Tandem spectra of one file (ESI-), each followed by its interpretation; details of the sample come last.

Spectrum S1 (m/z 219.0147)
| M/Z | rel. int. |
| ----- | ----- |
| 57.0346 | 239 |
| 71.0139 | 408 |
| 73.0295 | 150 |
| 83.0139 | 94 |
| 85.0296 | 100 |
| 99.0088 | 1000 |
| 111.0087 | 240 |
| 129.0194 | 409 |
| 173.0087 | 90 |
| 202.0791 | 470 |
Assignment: Ion formula C7H7O8-; adduct and structure open. Estimated probability 0.99. Retention time: 14 s. CE 40.

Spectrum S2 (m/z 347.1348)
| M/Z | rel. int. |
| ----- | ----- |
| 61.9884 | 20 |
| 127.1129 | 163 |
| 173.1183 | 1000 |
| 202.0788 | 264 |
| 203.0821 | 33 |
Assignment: Ion formula probably C15H23O9-. Estimated probability 0.89. Retention time: 15 s. CE 40.

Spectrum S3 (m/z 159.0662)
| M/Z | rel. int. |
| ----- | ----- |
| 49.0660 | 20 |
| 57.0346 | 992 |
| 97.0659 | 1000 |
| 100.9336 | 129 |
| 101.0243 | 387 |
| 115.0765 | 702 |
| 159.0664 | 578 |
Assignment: Ion formula C7H11O4-; adduct and structure open. Estimated probability 1.00. Retention time: 19 s. CE 40.

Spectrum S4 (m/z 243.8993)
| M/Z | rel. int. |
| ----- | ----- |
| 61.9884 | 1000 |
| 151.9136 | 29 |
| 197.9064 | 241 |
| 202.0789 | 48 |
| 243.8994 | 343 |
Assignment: No confident match or formula. Retention time: 22 s. CE 40.

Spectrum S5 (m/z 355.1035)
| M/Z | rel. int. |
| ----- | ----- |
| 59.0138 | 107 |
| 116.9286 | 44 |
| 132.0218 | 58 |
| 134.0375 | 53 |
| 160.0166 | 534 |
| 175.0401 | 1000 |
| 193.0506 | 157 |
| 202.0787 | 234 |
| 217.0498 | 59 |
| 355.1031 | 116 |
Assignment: C16H19O9-; most likely C16H20O9 as [M-H]-. No structure assigned. Class: Cinnamic acids and derivatives. Estimated probability 0.98. Retention time: 29 s. CE 40.
Ranked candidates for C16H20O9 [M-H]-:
- COc1cc(C=CC(=O)OC2C(O)OC(CO)C(O)C2O)ccc1O: 47%
- HY-N2723, COc1cc(C=CC(=O)OCC2OC(O)C(O)C(O)C2O)ccc1O: 4%
- Feruloyl Hexoside, COc1cc(C=CC(=O)OC2OC(CO)C(O)C(O)C2O)ccc1O: 4%
- none of these: 45%

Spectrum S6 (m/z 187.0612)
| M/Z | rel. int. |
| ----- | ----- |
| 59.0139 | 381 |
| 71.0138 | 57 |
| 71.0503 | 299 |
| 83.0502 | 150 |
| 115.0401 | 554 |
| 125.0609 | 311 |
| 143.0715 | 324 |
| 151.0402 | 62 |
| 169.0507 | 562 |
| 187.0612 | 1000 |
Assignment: C8H11O5-; most likely C8H12O5 as [M-H]-. No structure assigned. Estimated probability 0.98. Retention time: 32 s. CE 40.
Ranked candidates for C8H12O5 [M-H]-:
- 4-formylheptanedioic acid, O=CC(CCC(=O)O)CCC(=O)O: 11%
- 3-acetylhexanedioic acid, CC(=O)C(CCC(=O)O)CC(=O)O: 7%
- 4-oxooctanedioic acid, O=C(O)CCCC(=O)CCC(=O)O (in silico): 3%
- none of these: 79%

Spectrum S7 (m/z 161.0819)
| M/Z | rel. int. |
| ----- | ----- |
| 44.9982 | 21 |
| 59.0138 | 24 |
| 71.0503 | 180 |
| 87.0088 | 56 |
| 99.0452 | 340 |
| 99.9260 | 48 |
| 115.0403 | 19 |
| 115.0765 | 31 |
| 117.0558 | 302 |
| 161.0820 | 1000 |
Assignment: Ion formula C7H13O4-; adduct and structure open. Estimated probability 1.00. Retention time: 33 s. CE 40.

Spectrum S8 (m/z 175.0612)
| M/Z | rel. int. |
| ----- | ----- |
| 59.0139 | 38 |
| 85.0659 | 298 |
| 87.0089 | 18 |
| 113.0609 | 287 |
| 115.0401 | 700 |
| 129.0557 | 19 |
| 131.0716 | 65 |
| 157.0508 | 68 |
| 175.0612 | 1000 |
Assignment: Neutral formula C7H12O5 ([M-H]-); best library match 2-Isopropylmalic acid, SMILES CC(C)C(O)(CC(=O)O)C(=O)O. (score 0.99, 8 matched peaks). Retention time: 33 s. CE 40.

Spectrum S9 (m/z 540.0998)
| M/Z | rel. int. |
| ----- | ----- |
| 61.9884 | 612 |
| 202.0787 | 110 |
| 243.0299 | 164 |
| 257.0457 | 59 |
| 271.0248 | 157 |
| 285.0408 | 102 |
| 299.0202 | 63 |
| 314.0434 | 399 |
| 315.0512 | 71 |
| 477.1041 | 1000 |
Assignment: Level 4: C22H22NO15-. Retention time: 34 s. CE 40.

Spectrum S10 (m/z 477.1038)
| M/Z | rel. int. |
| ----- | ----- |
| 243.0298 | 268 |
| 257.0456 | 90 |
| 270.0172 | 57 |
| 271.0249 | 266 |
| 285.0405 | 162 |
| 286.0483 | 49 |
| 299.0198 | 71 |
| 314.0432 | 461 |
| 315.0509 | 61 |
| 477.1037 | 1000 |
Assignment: C22H22O12, seen as [M-H]-. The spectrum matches Isorhamnetin-3-O-glucoside, COc1cc(-c2oc3cc(O)cc(O)c3c(=O)c2OC2OC(CO)C(O)C(O)C2O)ccc1O (MSI level 2). A positional isomer or stereoisomer could give the same spectrum. May be an in-source fragment of S9. Retention time: 35 s. CE 40.

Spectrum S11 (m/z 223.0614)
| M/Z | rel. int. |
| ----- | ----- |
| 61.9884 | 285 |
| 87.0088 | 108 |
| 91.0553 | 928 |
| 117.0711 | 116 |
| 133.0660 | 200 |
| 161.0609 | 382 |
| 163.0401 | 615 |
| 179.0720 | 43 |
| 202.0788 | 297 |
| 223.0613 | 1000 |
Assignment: Ion formula C11H11O5-; adduct and structure open. Estimated probability 1.00. Retention time: 38 s. CE 40.

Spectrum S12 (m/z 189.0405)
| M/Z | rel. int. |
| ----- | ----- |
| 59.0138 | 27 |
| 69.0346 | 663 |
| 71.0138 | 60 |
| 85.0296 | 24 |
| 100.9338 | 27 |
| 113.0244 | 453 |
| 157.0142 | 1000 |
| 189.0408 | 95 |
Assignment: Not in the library, but it fragments like Tricarballylic acid (O=C(O)CC(CC(=O)O)C(=O)O) offset by +14.0157 = +CH2. Likely C7H10O6, observed as [M-H]-. Most simply one more CH2 (methylated form or homolog), position undetermined. The link is tentative. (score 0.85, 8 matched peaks). Retention time: 38 s. CE 40.

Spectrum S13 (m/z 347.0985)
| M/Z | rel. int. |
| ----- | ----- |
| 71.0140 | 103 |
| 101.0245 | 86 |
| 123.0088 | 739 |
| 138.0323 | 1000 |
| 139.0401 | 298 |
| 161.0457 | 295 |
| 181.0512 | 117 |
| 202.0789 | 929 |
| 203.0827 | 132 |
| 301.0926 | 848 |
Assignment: Ion formula C14H19O10-; adduct and structure open. Estimated probability 1.00. Retention time: 42 s. CE 40.

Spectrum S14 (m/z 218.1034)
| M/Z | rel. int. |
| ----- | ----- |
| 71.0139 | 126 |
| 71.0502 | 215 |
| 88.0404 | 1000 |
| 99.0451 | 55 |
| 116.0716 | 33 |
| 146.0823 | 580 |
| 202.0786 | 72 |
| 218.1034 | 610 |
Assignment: [M-H]-, C9H17NO5, C(=O)(O)CCNC(=O)C(O)C(C)(C)CO, pantothenic acid [level 2]. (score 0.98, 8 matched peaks). Retention time: 45 s. CE 40.

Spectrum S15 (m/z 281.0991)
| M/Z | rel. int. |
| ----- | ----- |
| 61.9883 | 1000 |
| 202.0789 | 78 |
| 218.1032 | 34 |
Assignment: Ion formula C9H17N2O8-; adduct and structure open. Estimated probability 0.96. Retention time: 45 s. CE 40.

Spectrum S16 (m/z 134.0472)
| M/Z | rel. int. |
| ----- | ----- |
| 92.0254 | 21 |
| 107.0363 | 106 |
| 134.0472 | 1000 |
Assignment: Best structure, with high confidence: Adenine, Nc1nc[nH]c2ncnc1-2 (C5H5N5, [M-H]-). Estimated probability 0.95. Retention time: 48 s. CE 40.
Ranked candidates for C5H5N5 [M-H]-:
- Adenine, Nc1nc[nH]c2ncnc1-2: 95%
- none of these: 5%

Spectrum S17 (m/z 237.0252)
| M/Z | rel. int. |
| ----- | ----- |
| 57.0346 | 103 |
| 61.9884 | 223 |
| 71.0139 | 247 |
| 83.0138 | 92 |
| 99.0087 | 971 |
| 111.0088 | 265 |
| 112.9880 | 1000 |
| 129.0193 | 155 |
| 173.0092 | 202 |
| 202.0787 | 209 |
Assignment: Ion formula probably C7H9O9-. Estimated probability 0.63. Retention time: 52 s. CE 40.

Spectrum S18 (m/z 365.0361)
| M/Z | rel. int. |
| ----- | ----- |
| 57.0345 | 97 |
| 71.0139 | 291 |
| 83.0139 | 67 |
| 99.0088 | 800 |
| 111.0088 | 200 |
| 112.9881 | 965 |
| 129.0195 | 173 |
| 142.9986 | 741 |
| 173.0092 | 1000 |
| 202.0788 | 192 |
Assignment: Ion formula C12H13O13-; adduct and structure open. This ion alone may not settle the call. Estimated probability 0.97. Retention time: 52 s. CE 40.

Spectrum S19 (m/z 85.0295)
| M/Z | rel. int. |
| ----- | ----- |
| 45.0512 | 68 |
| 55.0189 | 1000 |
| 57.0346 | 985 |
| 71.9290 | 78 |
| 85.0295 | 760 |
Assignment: C4H5O2-; most likely C4H6O2 as [M-H]-. No structure assigned. Estimated probability 0.98. Retention time: 52 s. CE 40.
Ranked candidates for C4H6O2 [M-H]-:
- Methacrylic acid, C=C(C)C(=O)O: 41%
- Cyclopropane carboxylic acid, O=C(O)C1CC1: 9%
- none of these: 50%

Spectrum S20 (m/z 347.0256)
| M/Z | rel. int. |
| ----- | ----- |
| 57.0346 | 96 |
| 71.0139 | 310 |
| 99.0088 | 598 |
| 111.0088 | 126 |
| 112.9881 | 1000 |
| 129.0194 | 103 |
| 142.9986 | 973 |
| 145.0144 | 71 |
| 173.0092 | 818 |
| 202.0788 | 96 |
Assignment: Ion formula C12H11O12-; adduct and structure open. Estimated probability 0.99. Retention time: 52 s. CE 40.

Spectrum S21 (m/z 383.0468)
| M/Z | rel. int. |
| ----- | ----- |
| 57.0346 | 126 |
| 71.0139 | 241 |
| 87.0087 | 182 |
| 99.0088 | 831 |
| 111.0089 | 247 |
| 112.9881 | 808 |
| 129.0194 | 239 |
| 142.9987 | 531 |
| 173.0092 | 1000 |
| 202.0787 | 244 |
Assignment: Ion formula probably C12H15O14-. Estimated probability 0.82. Retention time: 52 s. CE 40.
Ranked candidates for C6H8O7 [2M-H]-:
- 5-[(1S)-1,2-dihydroxyethyl]-3,4,5-trihydroxyfuran-2-one, O=C1OC(O)(C(O)CO)C(O)=C1O: 19%
- 5-[(1S)-1,2-dihydroxyethyl]-3,3-dihydroxyoxolane-2,4-dione, O=C1OC(C(O)CO)C(=O)C1(O)O: 15%
- 1-(hydroxymethyl)ethane-1,1,2-tricarboxylic acid, O=C(O)CC(CO)(C(=O)O)C(=O)O: 5%
- none of these: 61%

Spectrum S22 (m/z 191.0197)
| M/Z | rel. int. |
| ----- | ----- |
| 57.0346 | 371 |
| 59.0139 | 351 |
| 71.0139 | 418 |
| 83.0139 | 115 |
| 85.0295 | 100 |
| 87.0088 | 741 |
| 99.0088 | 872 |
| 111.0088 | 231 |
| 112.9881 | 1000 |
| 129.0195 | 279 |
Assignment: C6H7O7-; most likely C6H8O7 as [M-H]-. No structure assigned. Estimated probability 0.98. Retention time: 53 s. CE 40.
Ranked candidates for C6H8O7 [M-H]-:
- 5-[(1S)-1,2-dihydroxyethyl]-3,3-dihydroxyoxolane-2,4-dione, O=C1OC(C(O)CO)C(=O)C1(O)O: 6%
- 5-[(1S)-1,2-dihydroxyethyl]-3,4,5-trihydroxyfuran-2-one, O=C1OC(O)(C(O)CO)C(O)=C1O: 4%
- none of these: 90%

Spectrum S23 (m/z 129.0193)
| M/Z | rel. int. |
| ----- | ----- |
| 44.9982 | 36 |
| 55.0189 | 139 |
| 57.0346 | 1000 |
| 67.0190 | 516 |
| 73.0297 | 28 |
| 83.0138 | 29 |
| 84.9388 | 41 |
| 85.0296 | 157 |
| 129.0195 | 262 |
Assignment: Ion formula C5H5O4-; adduct and structure open. Estimated probability 1.00. Co-elutes with S17, which gives this ion as a fragment: possibly formed in the source. Retention time: 53 s. CE 40.

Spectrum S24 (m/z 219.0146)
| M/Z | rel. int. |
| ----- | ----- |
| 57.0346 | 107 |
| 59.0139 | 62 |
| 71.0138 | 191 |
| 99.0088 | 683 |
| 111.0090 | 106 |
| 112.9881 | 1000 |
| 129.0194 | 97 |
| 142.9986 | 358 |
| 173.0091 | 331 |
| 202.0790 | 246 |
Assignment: Ion formula C7H7O8-; adduct and structure open. Class: Lactones. Estimated probability 0.96. Retention time: 53 s. CE 40.

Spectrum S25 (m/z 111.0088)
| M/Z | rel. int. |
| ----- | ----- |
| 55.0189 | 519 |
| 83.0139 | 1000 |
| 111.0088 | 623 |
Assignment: C5H3O3-; most likely C5H4O3 as [M-H]-. No structure assigned. Estimated probability 0.97. Retention time: 53 s. CE 40.
Ranked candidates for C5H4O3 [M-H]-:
- 3-hydroxycyclopent-3-ene-1,2-dione, O=C1CC=C(O)C1=O: 18%
- 4-hydroxyfuran-2-carbaldehyde, O=Cc1cc(O)co1: 15%
- 2-hydroxyfuran-3-carbaldehyde, O=Cc1ccoc1O: 9%
- 3-hydroxy-2H-pyran-2-one, O=c1occcc1O: 6%
- 3-hydroxyfuran-2-carbaldehyde, O=Cc1occc1O: 5%
- none of these: 47%

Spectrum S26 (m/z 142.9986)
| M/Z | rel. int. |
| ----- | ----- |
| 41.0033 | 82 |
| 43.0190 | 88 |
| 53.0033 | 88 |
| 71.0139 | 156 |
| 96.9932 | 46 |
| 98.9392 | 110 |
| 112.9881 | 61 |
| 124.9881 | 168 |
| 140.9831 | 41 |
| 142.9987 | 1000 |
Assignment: Ion formula C5H3O5-; adduct and structure open. Estimated probability 1.00. Retention time: 53 s. CE 40.

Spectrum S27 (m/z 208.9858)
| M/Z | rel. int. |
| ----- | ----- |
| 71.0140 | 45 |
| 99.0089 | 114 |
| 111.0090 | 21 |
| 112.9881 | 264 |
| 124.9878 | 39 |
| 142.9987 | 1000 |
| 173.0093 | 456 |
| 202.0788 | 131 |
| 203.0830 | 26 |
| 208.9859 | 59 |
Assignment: Ion formula C6H6ClO6-; adduct and structure open. Estimated probability 1.00. Retention time: 53 s. CE 40.

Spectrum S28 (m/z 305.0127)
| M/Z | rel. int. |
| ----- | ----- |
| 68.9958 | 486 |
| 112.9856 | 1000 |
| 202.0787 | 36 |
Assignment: C8H8F3O9-; most likely C6H8O7 as [M+CF3COO]-. No structure assigned. This ion alone may not settle the call. Estimated probability 0.92. Retention time: 54 s. CE 40.

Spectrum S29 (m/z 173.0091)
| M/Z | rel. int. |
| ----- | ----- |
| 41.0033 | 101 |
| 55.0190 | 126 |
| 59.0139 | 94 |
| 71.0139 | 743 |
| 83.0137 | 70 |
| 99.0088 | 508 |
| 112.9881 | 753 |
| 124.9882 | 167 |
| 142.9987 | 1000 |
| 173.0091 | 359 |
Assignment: [M-H]-, C6H6O6, OCC(O)C1OC(=O)C(=O)C1=O, Dehydroascorbic acid [level 2] Possibly an in-source product of S24. Retention time: 54 s. CE 40.

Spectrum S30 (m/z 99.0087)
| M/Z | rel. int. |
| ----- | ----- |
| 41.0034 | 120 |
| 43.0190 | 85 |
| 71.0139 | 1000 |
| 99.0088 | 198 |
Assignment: C4H3O3-; most likely C4H4O3 as [M-H]-. No structure assigned. Estimated probability 0.98. Retention time: 54 s. CE 40.
Ranked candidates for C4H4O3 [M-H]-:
- 2-(hydroxymethylidene)propanedial, O=CC(C=O)=CO: 18%
- 2-hydroxyfuran-3-one, O=C1C=COC1O: 4%
- none of these: 78%

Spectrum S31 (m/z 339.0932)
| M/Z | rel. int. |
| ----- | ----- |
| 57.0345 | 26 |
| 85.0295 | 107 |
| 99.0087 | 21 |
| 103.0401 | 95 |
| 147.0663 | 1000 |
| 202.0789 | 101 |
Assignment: Level 4: C12H20O11 | [M-H]-. Retention time: 56 s. CE 40.

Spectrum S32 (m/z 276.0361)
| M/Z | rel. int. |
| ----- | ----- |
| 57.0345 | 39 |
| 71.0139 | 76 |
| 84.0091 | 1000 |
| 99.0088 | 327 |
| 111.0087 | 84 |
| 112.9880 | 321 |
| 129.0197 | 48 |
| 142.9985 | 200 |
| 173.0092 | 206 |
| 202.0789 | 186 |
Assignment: C9H10NO9- fits the precursor and fragments; [M-H]- of C9H11NO9. Structure not assigned. Retention time: 57 s. CE 40.

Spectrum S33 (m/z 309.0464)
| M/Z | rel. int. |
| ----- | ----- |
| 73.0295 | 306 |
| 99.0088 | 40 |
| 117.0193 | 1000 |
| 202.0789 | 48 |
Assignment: C10H13O11-; most likely C10H14O11 as [M-H]-. No structure assigned. Estimated probability 0.79. Retention time: 62 s. CE 40.

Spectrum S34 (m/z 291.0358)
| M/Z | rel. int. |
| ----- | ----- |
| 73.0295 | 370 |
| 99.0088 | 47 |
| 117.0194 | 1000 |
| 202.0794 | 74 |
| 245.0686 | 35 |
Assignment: Ion formula probably C10H11O10-. This ion alone may not settle the call. Estimated probability 0.78. Retention time: 63 s. CE 40.

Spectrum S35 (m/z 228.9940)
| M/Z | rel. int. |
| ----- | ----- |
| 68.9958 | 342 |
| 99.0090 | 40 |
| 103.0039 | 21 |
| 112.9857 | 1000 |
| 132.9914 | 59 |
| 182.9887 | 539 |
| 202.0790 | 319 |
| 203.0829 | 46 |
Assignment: Ion formula C4H3F6O4-; adduct and structure open. Estimated probability 0.99. Retention time: 66 s. CE 40.

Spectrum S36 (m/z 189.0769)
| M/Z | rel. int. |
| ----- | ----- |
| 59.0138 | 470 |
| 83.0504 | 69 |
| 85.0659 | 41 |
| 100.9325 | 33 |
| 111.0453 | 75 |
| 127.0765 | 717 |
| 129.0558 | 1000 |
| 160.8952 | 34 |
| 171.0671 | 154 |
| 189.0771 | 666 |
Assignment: Ion formula C8H13O5-; adduct and structure open. Estimated probability 1.00. Retention time: 67 s. CE 40.

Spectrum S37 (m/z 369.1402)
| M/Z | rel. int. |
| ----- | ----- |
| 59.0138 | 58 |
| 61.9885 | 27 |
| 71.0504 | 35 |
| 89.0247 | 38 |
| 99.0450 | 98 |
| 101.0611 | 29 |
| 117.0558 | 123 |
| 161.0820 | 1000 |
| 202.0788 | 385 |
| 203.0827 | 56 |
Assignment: Ion formula C14H25O11-; adduct and structure open. Estimated probability 0.93. Retention time: 71 s. CE 40.

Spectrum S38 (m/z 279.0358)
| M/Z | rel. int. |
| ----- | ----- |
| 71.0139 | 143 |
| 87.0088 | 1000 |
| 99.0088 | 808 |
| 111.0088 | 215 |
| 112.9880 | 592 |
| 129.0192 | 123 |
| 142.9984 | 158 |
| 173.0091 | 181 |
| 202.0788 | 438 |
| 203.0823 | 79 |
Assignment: Ion formula probably C9H11O10-. This ion alone may not settle the call. Estimated probability 0.81. Retention time: 73 s. CE 40.

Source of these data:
Mass spectrometer: Thermo Orbitrap Exploris 240
Run type: pooled QC
Sample: tissue factor: Pooled Sample; material: Plant; treatment factor: No Treatment
Project: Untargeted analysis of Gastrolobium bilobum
